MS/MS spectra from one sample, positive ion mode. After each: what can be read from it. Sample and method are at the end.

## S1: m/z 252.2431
140.143: 100 = C9H18N+; 153.138: 47 = C9H17N2+; 252.243: 22 = C15H30N3+ (precursor); 195.185: 15 = C12H23N2+;
180.174: 14 = C12H22N+; 138.128: 7 = C9H16N+; 155.154: 5 = C9H19N2+; 98.096: 3;
113.107: 2
-> Likely formula C15H29N3 ([M+H]+, ion C15H30N3+). Confidence 0.98. RT = 5054 s

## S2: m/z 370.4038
370.403: 100 = C24H52NO+ (precursor); 352.393: 11 = C24H50N+; 227.041: 1; 184.995: 1
-> The ion is C24H52NO+. Confidence 0.96. RT = 5058 s

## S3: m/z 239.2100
239.211: 100 = C14H27N2O+ (precursor); 182.154: 36 = C11H20NO+; 222.185: 13 = C14H24NO+; 196.169: 10 = C12H22NO+;
221.201: 8 = C14H25N2+; 124.112: 8 = C8H14N+; 197.040: 7; 164.143: 6 = C11H18N+;
138.127: 6 = C9H16N+; 139.111: 6 = C9H15O+
-> The ion is C14H27N2O+. Confidence 0.95. RT = 5092 s

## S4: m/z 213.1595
153.138: 100 = C9H17N2+; 98.096: 58 = C6H12N+; 112.112: 39 = C7H14N+; 213.159: 32 = C11H21N2O2+ (precursor);
138.128: 18 = C9H16N+; 96.081: 10 = C6H10N+; 113.107: 7 = C6H13N2+; 100.112: 5 = C6H14N+;
114.091: 4 = C6H12NO+; 154.123: 3
-> Likely formula C11H20N2O2 ([M+H]+, ion C11H21N2O2+). Confidence 0.90. RT = 5092 s

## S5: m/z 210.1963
153.138: 100 = C9H17N2+; 138.127: 47 = C9H16N+; 210.196: 19 = C12H24N3+ (precursor); 98.096: 19 = C6H12N+;
113.107: 13 = C6H13N2+; 193.169: 10 = C12H21N2+; 150.127: 5 = C10H16N+; 96.081: 4 = C6H10N+;
150.091: 4; 192.138: 3
-> Likely formula C12H23N3 ([M+H]+, ion C12H24N3+). Confidence 0.85. RT = 5116 s

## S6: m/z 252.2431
140.143: 100 = C9H18N+; 153.138: 47 = C9H17N2+; 252.243: 21 = C15H30N3+ (precursor); 195.185: 14 = C12H23N2+;
180.174: 14 = C12H22N+; 138.128: 7 = C9H16N+; 155.154: 4 = C9H19N2+; 98.096: 4;
113.107: 2
-> Likely formula C15H29N3 ([M+H]+, ion C15H30N3+). Confidence 0.98. RT = 5117 s

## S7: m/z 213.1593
153.138: 100 = C9H17N2+; 213.159: 64 = C11H21N2O2+ (precursor); 98.096: 47 = C6H12N+; 112.112: 35 = C7H14N+;
138.127: 20 = C9H16N+; 96.081: 8 = C6H10N+; 113.107: 7 = C6H13N2+; 114.091: 3;
100.112: 3; 99.080: 2
-> Likely formula C11H20N2O2 ([M+H]+, ion C11H21N2O2+). Confidence 0.90. RT = 5167 s

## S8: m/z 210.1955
153.138: 100 = C9H17N2+; 138.127: 44 = C9H16N+; 98.096: 17 = C6H12N+; 210.195: 17 = C12H24N3+ (precursor);
113.107: 12 = C6H13N2+; 193.169: 8 = C12H21N2+; 150.127: 6 = C10H16N+; 96.080: 4 = C6H10N+;
150.090: 4; 148.111: 3
-> Likely formula C12H23N3 ([M+H]+, ion C12H24N3+). Confidence 0.85. RT = 5178 s

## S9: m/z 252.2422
140.143: 100 = C9H18N+; 153.138: 48 = C9H17N2+; 252.243: 20 = C15H30N3+ (precursor); 180.174: 15 = C12H22N+;
195.185: 14 = C12H23N2+; 138.127: 7 = C9H16N+; 155.153: 5 = C9H19N2+; 98.096: 4;
113.107: 2
-> Likely formula C15H29N3 ([M+H]+, ion C15H30N3+). Confidence 0.98. RT = 5179 s

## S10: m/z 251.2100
251.211: 100 = C15H27N2O+ (precursor); 98.096: 26 = C6H12N+; 154.122: 16 = C9H16NO+; 194.153: 14 = C12H20NO+;
191.153: 7 = C12H19N2+; 152.106: 6 = C9H14NO+; 138.127: 6 = C9H16N+; 153.138: 5 = C9H17N2+;
139.122: 5 = C8H15N2+; 193.169: 5 = C12H21N2+
-> Ion C15H27N2O+; neutral C15H26N2O, RDBE 4; structure open. RT = 5181 s

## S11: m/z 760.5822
184.146: 100; 743.839: 7; 505.303: 7; 281.218: 6;
742.914: 6; 524.861: 6; 675.483: 5; 504.381: 4 = C27H55NO5P+;
742.222: 4; 700.924: 3
-> The ion is C42H83NO8P+. Likely class: Glycerophospholipids. Confidence 0.92. RT = 5202 s

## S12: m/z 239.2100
239.211: 100 = C14H27N2O+ (precursor); 182.153: 37 = C11H20NO+; 222.184: 14 = C14H24NO+; 196.169: 12 = C12H22NO+;
221.200: 9 = C14H25N2+; 124.112: 8 = C8H14N+; 197.040: 7; 164.143: 7 = C11H18N+;
139.111: 6 = C9H15O+; 116.968: 5
-> The ion is C14H27N2O+. Confidence 0.95. RT = 5216 s

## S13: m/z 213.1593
153.138: 100 = C9H17N2+; 213.159: 60 = C11H21N2O2+ (precursor); 98.096: 47 = C6H12N+; 112.112: 36 = C7H14N+;
138.127: 21 = C9H16N+; 96.081: 7 = C6H10N+; 113.107: 7 = C6H13N2+; 114.091: 3;
154.122: 3; 100.112: 3
-> Likely formula C11H20N2O2 ([M+H]+, ion C11H21N2O2+). Confidence 0.90. RT = 5236 s

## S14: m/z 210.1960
153.138: 100 = C9H17N2+; 138.127: 50 = C9H16N+; 210.195: 21 = C12H24N3+ (precursor); 98.096: 18 = C6H12N+;
113.107: 12 = C6H13N2+; 193.169: 7 = C12H21N2+; 150.128: 5 = C10H16N+; 96.081: 5 = C6H10N+;
150.091: 3; 168.139: 3
-> Likely formula C12H23N3 ([M+H]+, ion C12H24N3+). Confidence 0.85. RT = 5242 s

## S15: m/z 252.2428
140.143: 100 = C9H18N+; 153.138: 49 = C9H17N2+; 252.243: 21 = C15H30N3+ (precursor); 180.174: 15 = C12H22N+;
195.185: 13 = C12H23N2+; 138.127: 7 = C9H16N+; 155.154: 4 = C9H19N2+; 98.096: 3;
113.107: 3
-> Likely formula C15H29N3 ([M+H]+, ion C15H30N3+). Confidence 0.98. RT = 5242 s

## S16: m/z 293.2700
164.143: 100 = C11H18N+; 138.127: 98 = C9H16N+; 236.212: 82 = C14H26N3+; 153.138: 65 = C9H17N2+;
124.112: 64 = C8H14N+; 178.159: 57 = C12H20N+; 221.201: 46 = C14H25N2+; 98.096: 40 = C6H12N+;
250.227: 32 = C15H28N3+; 140.143: 27 = C9H18N+
-> Likely formula C17H32N4 ([M+H]+, ion C17H33N4+). Confidence 0.94. RT = 5253 s

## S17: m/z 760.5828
184.113: 100 = C13H14N+; 742.892: 10; 505.326: 7 = C26H50O7P+; 743.943: 6;
281.270: 6; 283.151: 6; 524.804: 6; 185.016: 5;
504.378: 4; 431.332: 3
-> The ion is C42H83NO8P+. Confidence 0.92. RT = 5264 s

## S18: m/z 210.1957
153.138: 100 = C9H17N2+; 138.127: 43 = C9H16N+; 210.195: 20 = C12H24N3+ (precursor); 98.096: 18 = C6H12N+;
113.107: 11 = C6H13N2+; 193.170: 8 = C12H21N2+; 150.127: 6 = C10H16N+; 96.081: 5 = C6H10N+;
168.138: 3; 192.138: 3
-> Likely formula C12H23N3 ([M+H]+, ion C12H24N3+). Confidence 0.85. RT = 5305 s

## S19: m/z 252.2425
140.143: 100 = C9H18N+; 153.138: 47 = C9H17N2+; 252.243: 20 = C15H30N3+ (precursor); 180.174: 15 = C12H22N+;
195.185: 14 = C12H23N2+; 138.127: 6 = C9H16N+; 155.154: 5 = C9H19N2+; 98.096: 4;
113.107: 3
-> Likely formula C15H29N3 ([M+H]+, ion C15H30N3+). Confidence 0.98. RT = 5306 s

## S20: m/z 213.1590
153.138: 100 = C9H17N2+; 213.159: 59 = C11H21N2O2+ (precursor); 98.096: 45 = C6H12N+; 112.112: 36 = C7H14N+;
138.127: 19 = C9H16N+; 96.081: 7 = C6H10N+; 113.107: 6 = C6H13N2+; 155.153: 3;
100.112: 3; 154.122: 2
-> Likely formula C11H20N2O2 ([M+H]+, ion C11H21N2O2+). Confidence 0.90. RT = 5306 s

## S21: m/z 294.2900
294.291: 100 = C18H36N3+ (precursor); 140.143: 74 = C9H18N+; 195.185: 47 = C12H23N2+; 182.190: 31 = C12H24N+;
237.232: 19 = C15H29N2+; 180.174: 17 = C12H22N+; 197.200: 5 = C12H25N2+; 138.128: 3;
155.154: 3; 98.096: 3
-> Likely formula C18H35N3 ([M+H]+, ion C18H36N3+). Confidence 0.87. RT = 5315 s

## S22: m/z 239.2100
239.211: 100 = C14H27N2O+ (precursor); 182.153: 36 = C11H20NO+; 222.185: 13 = C14H24NO+; 196.169: 10 = C12H22NO+;
221.201: 8 = C14H25N2+; 124.112: 8 = C8H14N+; 197.040: 7; 164.143: 7 = C11H18N+;
138.127: 6 = C9H16N+; 139.111: 5 = C9H15O+
-> The ion is C14H27N2O+. Confidence 0.95. RT = 5341 s

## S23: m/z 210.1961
153.138: 100 = C9H17N2+; 138.127: 48 = C9H16N+; 98.096: 20 = C6H12N+; 210.195: 19 = C12H24N3+ (precursor);
113.107: 11 = C6H13N2+; 193.169: 9 = C12H21N2+; 150.091: 5; 150.127: 5 = C10H16N+;
96.081: 4; 168.138: 3
-> Likely formula C12H23N3 ([M+H]+, ion C12H24N3+). Confidence 0.85. RT = 5368 s

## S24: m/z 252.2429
140.143: 100 = C9H18N+; 153.138: 48 = C9H17N2+; 252.243: 20 = C15H30N3+ (precursor); 195.185: 15 = C12H23N2+;
180.174: 15 = C12H22N+; 138.127: 7 = C9H16N+; 155.154: 4 = C9H19N2+; 98.096: 4 = C6H12N+;
113.107: 3
-> Likely formula C15H29N3 ([M+H]+, ion C15H30N3+). Confidence 0.98. RT = 5369 s

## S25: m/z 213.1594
153.138: 100 = C9H17N2+; 213.159: 60 = C11H21N2O2+ (precursor); 98.096: 45 = C6H12N+; 112.112: 36 = C7H14N+;
138.127: 20 = C9H16N+; 113.107: 7 = C6H13N2+; 96.081: 7 = C6H10N+; 114.091: 3;
100.112: 3; 155.154: 2
-> Likely formula C11H20N2O2 ([M+H]+, ion C11H21N2O2+). Confidence 0.90. RT = 5370 s

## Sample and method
Organism or sample type: Homo sapiens
Acquired on: LTQ Orbitrap Velos
Preparation in this study: MPLEx chloroform/methanol extraction of cell monolayers; lipid (organic) phase analysed by LC-MS/MS on an LTQ Orbitrap Velos, positive mode, HSS T3 column.
Material: primary human airway epithelial cells
Time: 48 h
Method: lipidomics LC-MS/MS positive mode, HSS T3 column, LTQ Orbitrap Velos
Treatment: icMERS-CoV infection
Data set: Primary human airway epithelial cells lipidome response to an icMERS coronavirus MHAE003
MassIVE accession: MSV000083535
